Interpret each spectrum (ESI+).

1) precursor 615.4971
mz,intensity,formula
67.0544,42,C5H7+
69.0700,39,C5H9+
79.0543,21,C6H7+
81.0699,56,C6H9+
83.0855,27,C6H11+
93.0699,44,C7H9+
95.0492,22,C6H7O+
95.0855,45,C7H11+
107.0855,32,C8H11+
109.1012,30,C8H13+
121.1012,27,C9H13+
135.1169,28,C10H15+
147.1168,19,C11H15+
151.1118,38,C10H15O+
161.1326,20,C12H17+
179.1429,19,C12H19O+
277.2162,100,C18H29O2+
615.4976,94,precursor
Result: Best ion formula, uncertain: C39H67O5+. Another ion of the same compound would help confirm this. Estimated probability 0.82. Retention time: 621 s.

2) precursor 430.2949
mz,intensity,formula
161.1324,11,C12H17+
163.1479,7,C12H19+
170.1175,29,C9H16NO2+ (piece *c1c(O)c(C(C)CC)n(C)c1O)
182.1175,28,C10H16NO2+
196.0965,7,C10H14NO3+ (piece *C(=O)c1c(O)c(C(C)CC)n(C)c1O)
196.1332,6,C11H18NO2+
213.1637,6,C16H21+
214.1072,100,C10H16NO4+
215.1108,7,
225.1638,6,C17H21+
316.2266,7,C20H30NO2+
340.2267,11,C22H30NO2+ (C4H10O2 lost)
358.2374,12,C22H32NO3+ (piece *C1C=CC2CC(C)CC(C)C2C1C(=O)c1c(O)c(C(C)CC)n(C)c1O)
384.2892,6,C25H38NO2+ (CH2O2 lost)
394.2736,18,C26H36NO2+ (2 H2O lost)
412.2842,79,C26H38NO3+ (H2O lost)
413.2877,16,
430.2947,12,precursor
Result: C26H39NO4, [M+H]+, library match (level 2). SMILES CCC(C)c1c(O)c(C(=O)C2C3C(C)CC(C)CC3C=CC2C2(C)OC2C)c(O)n1C. Retention time: 620 s.

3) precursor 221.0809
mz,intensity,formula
69.0336,27,C4H5O+
83.0491,4,C5H7O+
95.0856,3,
111.0441,45,C6H7O2+
112.0869,4,
120.0445,5,
137.0823,4,
138.1023,4,
149.0599,3,C9H9O2+ (C3H4O2 lost)
175.0753,5,C11H11O2+ (CH2O2 lost)
177.0548,3,C10H9O3+ (C2H4O lost)
179.0701,5,C10H11O3+ (C2H2O lost)
179.0930,7,
180.1020,5,
191.0702,4,C11H11O3+ (CH2O lost)
193.0862,9,C11H13O3+ (CO lost)
203.0705,4,C12H11O3+ (H2O lost)
221.0808,100,precursor
Result: The ion is C12H13O4+. Estimated probability 0.99. Retention time: 622 s.

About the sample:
Organism: Alternaria
Instrument: Q Exactive
Study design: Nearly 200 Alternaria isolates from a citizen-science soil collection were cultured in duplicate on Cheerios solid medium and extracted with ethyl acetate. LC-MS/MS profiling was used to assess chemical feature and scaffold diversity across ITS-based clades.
This injection: method: C18 reverse phase, positive ESI, Q Exactive; time: 3 weeks; material: fungal culture extract; extract: ethyl acetate
Title: Chemical and Genetic Fungal Diversity
